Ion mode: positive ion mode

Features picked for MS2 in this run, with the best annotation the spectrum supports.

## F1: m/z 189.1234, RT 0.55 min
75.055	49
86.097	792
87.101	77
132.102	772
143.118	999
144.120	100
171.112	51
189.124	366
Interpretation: Likely formula C8H16N2O3 ([M+H]+, ion C8H17N2O3+). Class: Carboxylic acids and derivatives.
Fragment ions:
  189.124 precursor
  171.112 C8H15N2O2+ loss of H2O
  143.118 C7H15N2O+ loss of CH2O2
  132.102 C6H14NO2+ loss of C2H3NO
  86.097 C5H12N+ loss of C3H5NO3
  75.055 C2H7N2O+ loss of C6H10O2
Candidates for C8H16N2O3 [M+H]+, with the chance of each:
  17% Gly-Ile, CCC(C)C(NC(=O)CN)C(=O)O
  83% something else

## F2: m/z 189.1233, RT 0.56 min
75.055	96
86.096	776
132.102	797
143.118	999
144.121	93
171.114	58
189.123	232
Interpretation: Likely formula C8H16N2O3 ([M+H]+, ion C8H17N2O3+). Class: Carboxylic acids and derivatives.
Fragment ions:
  189.123 precursor
  143.118 C7H15N2O+ loss of CH2O2
  132.102 C6H14NO2+ loss of C2H3NO
  86.096 C5H12N+ loss of C3H5NO3
  75.055 C2H7N2O+ loss of C6H10O2
Candidates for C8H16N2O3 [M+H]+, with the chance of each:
  17% Gly-Ile, CCC(C)C(NC(=O)CN)C(=O)O
  83% something else

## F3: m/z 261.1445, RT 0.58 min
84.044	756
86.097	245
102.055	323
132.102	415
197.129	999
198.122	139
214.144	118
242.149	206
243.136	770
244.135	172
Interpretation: Likely formula C11H20N2O5 ([M+H]+, ion C11H21N2O5+). Class: Carboxylic acids and derivatives.
Fragment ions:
  197.129 C10H17N2O2+ loss of CH2O2 + H2O
  132.102 C6H14NO2+ loss of C5H7NO3
  102.055 C4H8NO2+ loss of C7H13NO3
  86.097 C5H12N+ loss of C6H9NO5
  84.044 C4H6NO+ loss of C7H15NO4
Candidates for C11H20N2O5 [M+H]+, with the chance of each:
  17% Glu-Leu, CC(C)CC(NC(=O)C(N)CCC(=O)O)C(=O)O
  14% glutamylisoleucine, CCC(C)C(NC(=O)C(N)CCC(=O)O)C(=O)O
  5% gamma-Glutamylleucine, CC(C)CC(NC(=O)CCC(N)C(=O)O)C(=O)O
  64% something else

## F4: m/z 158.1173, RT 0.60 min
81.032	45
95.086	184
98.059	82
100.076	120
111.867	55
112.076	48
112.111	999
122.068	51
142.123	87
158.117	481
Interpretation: The ion is C8H16NO2+. Class: Carboxylic acids and derivatives.
Fragment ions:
  158.117 precursor
  112.111 C7H14N+ loss of CH2O2
  112.076 C6H10NO+ loss of C2H6O
  100.076 C5H10NO+ loss of C3H6O
  98.059 C5H8NO+ loss of C3H8O
  95.086 C7H11+ loss of CH5NO2

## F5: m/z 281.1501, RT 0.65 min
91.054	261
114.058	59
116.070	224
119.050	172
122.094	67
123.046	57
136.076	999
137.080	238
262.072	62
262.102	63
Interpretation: Likely formula C14H20N2O4 ([M+H]+, ion C14H21N2O4+). Class: Carboxylic acids and derivatives.
Fragment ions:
  136.076 C8H10NO+ loss of C6H11NO3
  119.050 C8H7O+ loss of C6H14N2O3
  91.054 C7H7+ loss of C7H14N2O4

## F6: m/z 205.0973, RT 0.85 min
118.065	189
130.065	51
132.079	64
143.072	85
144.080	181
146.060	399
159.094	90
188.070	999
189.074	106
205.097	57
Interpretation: Neutral formula C11H12N2O2 ([M+H]+); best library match Tryptophan, SMILES c1cccc2c(CC(N)C(=O)O)c[nH]c12. The isomer O=C(O)CNCc1c[nH]c2ccccc12 fits about as well. Class: Organoheterocyclic compounds / Indoles and derivatives.
Fragment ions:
  205.097 precursor
  188.070 C11H10NO2+ loss of NH3
  146.060 C9H8NO+ loss of C2H5NO
  144.080 C10H10N+ loss of CH3NO2
  130.065 C9H8N+ loss of C2H5NO2
  118.065 C8H8N+ loss of C3H5NO2

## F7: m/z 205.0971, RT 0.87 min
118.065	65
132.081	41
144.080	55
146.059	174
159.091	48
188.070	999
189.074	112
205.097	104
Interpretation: Neutral formula C11H12N2O2 ([M+H]+); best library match Tryptophan, SMILES NC(Cc1c[nH]c2ccccc12)C(=O)O. The spectrum does not separate it from O=C(O)CNCc1c[nH]c2ccccc12.
Fragment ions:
  205.097 precursor
  188.070 C11H10NO2+ loss of NH3
  159.091 C10H11N2+ loss of CH2O2
  146.059 C9H8NO+ loss of C2H5NO
  144.080 C10H10N+ loss of CH3NO2
  132.081 C9H10N+ loss of C2H3NO2
  118.065 C8H8N+ loss of C3H5NO2

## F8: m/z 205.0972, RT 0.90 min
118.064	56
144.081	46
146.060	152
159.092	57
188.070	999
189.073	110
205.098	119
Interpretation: Putatively Tryptophan (C11H12N2O2, [M+H]+): O=C(O)C(N)Cc1c[nH]c2ccccc12 Ambiguous: O=C(O)CNCc1c[nH]c2ccccc12 fits too. Class: Indoles and derivatives.
Fragment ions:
  205.098 precursor
  188.070 C11H10NO2+ loss of NH3
  159.092 C10H11N2+ loss of CH2O2
  146.060 C9H8NO+ loss of C2H5NO
  144.081 C10H10N+ loss of CH3NO2
  118.064 C8H8N+ loss of C3H5NO2

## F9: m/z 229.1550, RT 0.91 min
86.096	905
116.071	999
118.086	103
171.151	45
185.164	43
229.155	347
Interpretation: Likely formula C11H20N2O3 ([M+H]+, ion C11H21N2O3+). Class: Carboxylic acids and derivatives.
Fragment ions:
  229.155 precursor
  185.164 C10H21N2O+ loss of CO2
  118.086 C5H12NO2+ loss of C6H9NO
  116.071 C5H10NO2+ loss of C6H11NO
  86.096 C5H12N+ loss of C6H9NO3
Candidates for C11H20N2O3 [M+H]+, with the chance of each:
  18% H-Ile-Pro-OH, CCC(C)C(N)C(=O)N1CCCC1C(=O)O
  14% Leucylproline, CC(C)CC(N)C(=O)N1CCCC1C(=O)O
  68% something else

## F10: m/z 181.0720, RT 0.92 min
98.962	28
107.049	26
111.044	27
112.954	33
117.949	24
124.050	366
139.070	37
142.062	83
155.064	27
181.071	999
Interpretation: Likely formula C7H8N4O2 ([M+H]+, ion C7H9N4O2+).
Fragment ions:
  181.071 precursor
  142.062 C5H8N3O2+ loss of C2HN
  124.050 C5H6N3O+ loss of C2H3NO
Candidates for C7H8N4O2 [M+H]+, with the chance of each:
  33% Theophylline, Cn1c(=O)c2[nH]cnc2n(C)c1=O
  10% Cn1c2ncnc-2c(O)n(C)c1=O
  10% 7,9-dimethyl-3H-purine-6,8-dione, Cn1c(=O)n(C)c2c(=O)nc[nH]c21
  47% something else

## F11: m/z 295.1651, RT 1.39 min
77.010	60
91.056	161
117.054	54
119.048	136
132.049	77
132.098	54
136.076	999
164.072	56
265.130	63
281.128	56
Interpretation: Likely formula C15H22N2O4 ([M+H]+, ion C15H23N2O4+). Class: Carboxylic acids and derivatives.
Fragment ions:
  136.076 C8H10NO+ loss of C7H13NO3
  117.054 C5H9O3+ loss of C10H14N2O

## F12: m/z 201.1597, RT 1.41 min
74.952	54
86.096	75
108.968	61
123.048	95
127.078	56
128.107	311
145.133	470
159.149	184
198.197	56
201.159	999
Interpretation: Likely formula C10H20N2O2 ([M+H]+, ion C10H21N2O2+). Class: Carboxylic acids and derivatives.
Fragment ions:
  201.159 precursor
  159.149 C8H19N2O+ loss of C2H2O
  145.133 C7H17N2O+ loss of C3H4O
  128.107 C7H14NO+ loss of C3H7NO
  86.096 C5H12N+ loss of C5H9NO2
Candidates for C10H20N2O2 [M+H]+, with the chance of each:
  13% CCC(=O)NCCCCCNC(C)=O (in silico)
  6% N-[4-(propanoylamino)butyl]propanamide, CCC(=O)NCCCCNC(=O)CC
  81% something else

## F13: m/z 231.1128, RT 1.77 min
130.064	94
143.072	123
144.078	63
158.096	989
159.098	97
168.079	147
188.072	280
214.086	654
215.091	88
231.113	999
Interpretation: Putatively Tetrahydroharman-3-carboxylic acid (C13H14N2O2, [M+H]+): C1c2c([nH]c3ccccc23)C(C)NC1C(=O)O. Class: Harmala alkaloids.
Fragment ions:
  231.113 precursor
  214.086 C13H12NO2+ loss of NH3
  158.096 C11H12N+ loss of C2H3NO2
  143.072 C10H9N+•

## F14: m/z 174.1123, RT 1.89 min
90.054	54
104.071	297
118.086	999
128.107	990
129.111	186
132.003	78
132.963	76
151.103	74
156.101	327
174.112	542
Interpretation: Likely formula C8H15NO3 ([M+H]+, ion C8H16NO3+). Class: Carboxylic acids and derivatives.
Fragment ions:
  174.112 precursor
  156.101 C8H14NO2+ loss of H2O
  128.107 C7H14NO+ loss of CH2O2
  118.086 C5H12NO2+ loss of C3H4O
  104.071 C4H10NO2+ loss of C4H6O
  90.054 C3H8NO2+ loss of C5H8O
Candidates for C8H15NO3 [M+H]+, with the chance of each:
  9% 3-methyl-2-(propanoylamino)butanoic acid, CCC(=O)NC(C(=O)O)C(C)C
  4% 2-(propanoylamino)pentanoic acid, CCCC(NC(=O)CC)C(=O)O
  87% something else

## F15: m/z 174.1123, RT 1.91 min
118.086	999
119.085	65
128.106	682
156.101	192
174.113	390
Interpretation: Likely formula C8H15NO3 ([M+H]+, ion C8H16NO3+). Class: Carboxylic acids and derivatives.
Fragment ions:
  174.113 precursor
  156.101 C8H14NO2+ loss of H2O
  128.106 C7H14NO+ loss of CH2O2
  118.086 C5H12NO2+ loss of C3H4O
Candidates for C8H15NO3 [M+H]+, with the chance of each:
  9% 3-methyl-2-(propanoylamino)butanoic acid, CCC(=O)NC(C(=O)O)C(C)C
  4% 2-(propanoylamino)pentanoic acid, CCCC(NC(=O)CC)C(=O)O
  87% something else

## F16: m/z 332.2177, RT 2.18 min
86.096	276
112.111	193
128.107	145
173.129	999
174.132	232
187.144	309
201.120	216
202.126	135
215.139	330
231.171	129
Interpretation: The ion is C15H30N3O5+.
Fragment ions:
  231.171 C11H23N2O3+ loss of C4H7NO2
  215.139 C10H19N2O3+ loss of C5H11NO2
  187.144 C9H19N2O2+ loss of C6H11NO3
  173.129 C8H17N2O2+ loss of C7H13NO3
  128.107 C7H14NO+
  112.111 C7H14N+
  86.096 C5H12N+
Candidates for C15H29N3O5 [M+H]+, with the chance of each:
  14% Thr-Val-Ile, CCC(C)C(NC(=O)C(NC(=O)C(N)C(C)O)C(C)C)C(=O)O
  10% Ser-Ile-Ile, CCC(C)C(NC(=O)C(NC(=O)C(N)CO)C(C)CC)C(=O)O
  10% Thr-Val-Leu, CC(C)CC(NC(=O)C(NC(=O)C(N)C(C)O)C(C)C)C(=O)O
  9% Ser-Ile-Leu, CCC(C)C(NC(=O)C(N)CO)C(=O)NC(CC(C)C)C(=O)O
  8% Ser-Leu-Leu, CC(C)CC(NC(=O)C(CC(C)C)NC(=O)C(N)CO)C(=O)O
  49% something else

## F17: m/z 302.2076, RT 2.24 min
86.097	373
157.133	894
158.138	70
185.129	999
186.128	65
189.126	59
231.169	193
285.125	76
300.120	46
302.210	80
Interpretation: Likely formula C14H27N3O4 ([M+H]+, ion C14H28N3O4+).
Fragment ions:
  302.210 precursor
  231.169 C11H23N2O3+ loss of C3H5NO
  186.128 C13H16N+ loss of CH12N2O4
  185.129 C9H17N2O2+ loss of C5H11NO2
  157.133 C8H17N2O+ loss of C6H11NO3
  86.097 C5H12N+
Candidates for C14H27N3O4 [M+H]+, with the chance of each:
  7% Ala-Ile-Val, CCC(C)C(NC(=O)C(C)N)C(=O)NC(C(=O)O)C(C)C
  5% Ala-Leu-Val, CC(C)CC(NC(=O)C(C)N)C(=O)NC(C(=O)O)C(C)C
  88% something else

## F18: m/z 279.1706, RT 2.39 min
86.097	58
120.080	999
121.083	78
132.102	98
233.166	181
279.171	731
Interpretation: [M+H]+ of H-Phe-Leu-OH (C15H22N2O3); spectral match. CC(C)CC(NC(=O)C(N)Cc1ccccc1)C(=O)O Ambiguous: Phenylalanylisoleucine (CCC(C)C(NC(=O)C(N)Cc1ccccc1)C(=O)O) fits too.
Fragment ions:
  279.171 precursor
  233.166 C14H21N2O+ loss of CH2O2
  132.102 C6H14NO2+ loss of C9H9NO
  120.080 C8H10N+ loss of C7H13NO3
  86.097 C5H12N+ loss of C10H11NO3

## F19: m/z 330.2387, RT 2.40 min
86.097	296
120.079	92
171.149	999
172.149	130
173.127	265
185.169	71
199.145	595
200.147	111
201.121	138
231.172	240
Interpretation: Likely formula C16H31N3O4 ([M+H]+, ion C16H32N3O4+).
Fragment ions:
  231.172 C14H21N3+•
  199.145 C10H19N2O2+ loss of C6H13NO2
  171.149 C9H19N2O+ loss of C7H13NO3
  86.097 C5H12N+
Candidates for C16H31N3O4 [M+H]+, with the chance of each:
  16% Val-Val-Ile, CCC(C)C(NC(=O)C(NC(=O)C(N)C(C)C)C(C)C)C(=O)O
  12% Val-Val-Leu, CC(C)CC(NC(=O)C(NC(=O)C(N)C(C)C)C(C)C)C(=O)O
  72% something else

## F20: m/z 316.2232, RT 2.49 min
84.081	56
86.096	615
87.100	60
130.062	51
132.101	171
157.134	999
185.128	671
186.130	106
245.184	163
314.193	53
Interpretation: Likely formula C15H29N3O4 ([M+H]+, ion C15H30N3O4+).
Fragment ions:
  185.128 C9H17N2O2+ loss of C6H13NO2
  157.134 C8H17N2O+ loss of C7H13NO3
  130.062 C4H8N3O2+ loss of C11H22O2
  86.096 C5H12N+
  84.081 C5H10N+
Candidates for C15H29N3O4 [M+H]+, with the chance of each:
  8% Ala-Ile-Ile, CCC(C)C(NC(=O)C(NC(=O)C(C)N)C(C)CC)C(=O)O
  6% Ala-Ile-Leu, CCC(C)C(NC(=O)C(C)N)C(=O)NC(CC(C)C)C(=O)O
  5% Ala-Leu-Ile, CCC(C)C(NC(=O)C(CC(C)C)NC(=O)C(C)N)C(=O)O
  3% Ala-Leu-Leu, CC(C)CC(NC(=O)C(CC(C)C)NC(=O)C(C)N)C(=O)O
  78% something else
